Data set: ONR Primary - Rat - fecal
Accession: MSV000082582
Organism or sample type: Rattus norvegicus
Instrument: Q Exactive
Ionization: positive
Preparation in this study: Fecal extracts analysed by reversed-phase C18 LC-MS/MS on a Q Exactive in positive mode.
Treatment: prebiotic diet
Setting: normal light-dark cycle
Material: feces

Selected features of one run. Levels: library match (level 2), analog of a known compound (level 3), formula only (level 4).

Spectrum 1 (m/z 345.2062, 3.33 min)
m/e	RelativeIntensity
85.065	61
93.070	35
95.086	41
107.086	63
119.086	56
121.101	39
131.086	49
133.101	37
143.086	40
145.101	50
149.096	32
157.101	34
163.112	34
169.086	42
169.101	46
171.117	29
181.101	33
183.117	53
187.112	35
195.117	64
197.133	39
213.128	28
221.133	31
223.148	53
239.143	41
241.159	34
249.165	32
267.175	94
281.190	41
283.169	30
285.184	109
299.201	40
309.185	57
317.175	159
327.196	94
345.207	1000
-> Ion formula C21H29O4+; adduct and structure open. (p = 1.00).
Peak formulas, by exact mass: 345.207 C21H29O4+ precursor; 327.196 C21H27O3+ loss of H2O; 317.175 C19H25O4+ loss of C2H4; 309.185 C21H25O2+ loss of 2 H2O; 299.201 C20H27O2+ loss of CH2O2; 285.184 C19H25O2+ loss of C2H4O2; 283.169 C19H23O2+ loss of C2H6O2; 281.190 C20H25O+ loss of CH2O2 + H2O; 267.175 C19H23O+ loss of C2H6O3; 249.165 C19H21+ loss of C2H8O4; 241.159 C17H21O+; 239.143 C17H19O+; 223.148 C17H19+; 213.128 C15H17O+; 197.133 C15H17+; 195.117 C15H15+; 187.112 C13H15O+; 183.117 C14H15+; 181.101 C14H13+; 171.117 C13H15+; 169.101 C13H13+; 169.086 C9H13O3+; 163.112 C11H15O+; 157.101 C12H13+; 149.096 C10H13O+; 145.101 C11H13+; 143.086 C11H11+; 133.101 C10H13+; 131.086 C10H11+; 121.101 C9H13+; 119.086 C9H11+; 107.086 C8H11+; 95.086 C7H11+; 93.070 C7H9+; 85.065 C5H9O+

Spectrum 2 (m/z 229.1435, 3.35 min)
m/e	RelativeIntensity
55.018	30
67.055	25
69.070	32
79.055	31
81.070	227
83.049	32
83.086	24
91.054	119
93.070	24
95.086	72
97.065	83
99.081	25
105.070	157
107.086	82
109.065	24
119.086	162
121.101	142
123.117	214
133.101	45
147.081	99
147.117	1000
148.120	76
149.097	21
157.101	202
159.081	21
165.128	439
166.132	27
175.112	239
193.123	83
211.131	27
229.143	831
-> Level 3: C12H20O4 | [M+H]+ | FA 12:2;O2 or isomer.
Peak formulas, by exact mass: 229.143 C12H21O4+ precursor; 193.123 C12H17O2+ loss of 2 H2O; 175.112 C12H15O+ loss of 3 H2O; 165.128 C11H17O+ loss of CH2O2 + H2O; 157.101 C12H13+ loss of H8O4; 147.117 C11H15+ loss of CH6O4; 133.101 C10H13+ loss of C2H8O4; 123.117 C9H15+; 121.101 C9H13+; 119.086 C9H11+; 109.065 C7H9O+; 107.086 C8H11+; 105.070 C8H9+; 99.081 C6H11O+; 97.065 C6H9O+; 95.086 C7H11+; 93.070 C7H9+; 91.054 C7H7+; 83.086 C6H11+; 83.049 C5H7O+; 81.070 C6H9+; 79.055 C6H7+; 69.070 C5H9+; 67.055 C5H7+; 55.018 C3H3O+

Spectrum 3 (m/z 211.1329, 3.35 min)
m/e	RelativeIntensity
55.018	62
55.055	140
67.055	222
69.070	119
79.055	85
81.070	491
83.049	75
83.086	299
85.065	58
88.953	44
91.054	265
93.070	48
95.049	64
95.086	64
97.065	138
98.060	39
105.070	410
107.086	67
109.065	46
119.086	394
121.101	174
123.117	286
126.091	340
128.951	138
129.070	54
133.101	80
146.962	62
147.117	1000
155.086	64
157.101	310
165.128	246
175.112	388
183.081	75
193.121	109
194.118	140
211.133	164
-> Ion formula C12H19O3+; adduct and structure open. (p = 1.00).
Peak formulas, by exact mass: 211.133 C12H19O3+ precursor; 175.112 C12H15O+ loss of 2 H2O; 165.128 C11H17O+ loss of CH2O2; 157.101 C12H13+ loss of 3 H2O; 147.117 C11H15+ loss of CH2O2 + H2O; 133.101 C10H13+ loss of C2H6O3; 129.070 C10H9+ loss of C2H10O3; 123.117 C9H15+ loss of C3H4O3; 121.101 C9H13+ loss of C3H6O3; 119.086 C9H11+ loss of C3H8O3; 109.065 C7H9O+; 107.086 C8H11+; 105.070 C8H9+; 97.065 C6H9O+; 95.086 C7H11+; 95.049 C6H7O+; 93.070 C7H9+; 91.054 C7H7+; 85.065 C5H9O+; 83.086 C6H11+; 83.049 C5H7O+; 81.070 C6H9+; 79.055 C6H7+; 69.070 C5H9+; 67.055 C5H7+; 55.055 C4H7+; 55.018 C3H3O+

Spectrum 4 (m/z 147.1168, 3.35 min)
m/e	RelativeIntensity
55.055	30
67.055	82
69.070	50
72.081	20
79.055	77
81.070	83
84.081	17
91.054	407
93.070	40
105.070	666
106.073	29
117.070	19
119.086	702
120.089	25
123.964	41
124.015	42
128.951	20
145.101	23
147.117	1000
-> Ion formula C11H15+; adduct and structure open. May be an in-source fragment. (p = 1.00) May be an in-source fragment of 2.
Peak formulas, by exact mass: 147.117 C11H15+ precursor; 119.086 C9H11+ loss of C2H4; 105.070 C8H9+ loss of C3H6; 93.070 C7H9+ loss of C4H6; 91.054 C7H7+ loss of C4H8; 81.070 C6H9+ loss of C5H6; 79.055 C6H7+ loss of C5H8; 69.070 C5H9+ loss of C6H6; 67.055 C5H7+ loss of C6H8; 55.055 C4H7+ loss of C7H8

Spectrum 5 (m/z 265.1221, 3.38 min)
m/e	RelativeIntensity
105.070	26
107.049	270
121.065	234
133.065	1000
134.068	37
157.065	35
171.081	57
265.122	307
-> Ion formula C18H17O2+; adduct and structure open. (p = 1.00).
Peak formulas, by exact mass: 265.122 C18H17O2+ precursor; 171.081 C12H11O+ loss of C6H6O; 133.065 C9H9O+; 121.065 C8H9O+; 107.049 C7H7O+

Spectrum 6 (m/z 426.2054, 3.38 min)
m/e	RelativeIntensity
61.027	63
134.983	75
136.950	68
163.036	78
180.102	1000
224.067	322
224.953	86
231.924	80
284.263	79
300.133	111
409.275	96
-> No confident match or formula.

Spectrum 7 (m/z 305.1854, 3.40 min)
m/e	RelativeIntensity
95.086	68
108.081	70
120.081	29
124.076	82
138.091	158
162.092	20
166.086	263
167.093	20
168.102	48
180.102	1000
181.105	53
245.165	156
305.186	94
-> Ion formula C17H25N2O3+; adduct and structure open. (p = 0.98).
Peak formulas, by exact mass: 305.186 C17H25N2O3+ precursor; 245.165 C15H21N2O+ loss of C2H4O2; 180.102 C10H14NO2+; 168.102 C9H14NO2+; 166.086 C9H12NO2+; 138.091 C8H12NO+; 124.076 C7H10NO+; 108.081 C7H10N+; 95.086 C7H11+

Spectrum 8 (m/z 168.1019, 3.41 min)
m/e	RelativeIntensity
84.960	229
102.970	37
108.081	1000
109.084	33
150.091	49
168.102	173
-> Likely formula C9H13NO2 ([M+H]+, ion C9H14NO2+). (p = 0.99).
Peak formulas, by exact mass: 168.102 C9H14NO2+ precursor; 150.091 C9H12NO+ loss of H2O; 108.081 C7H10N+ loss of C2H4O2
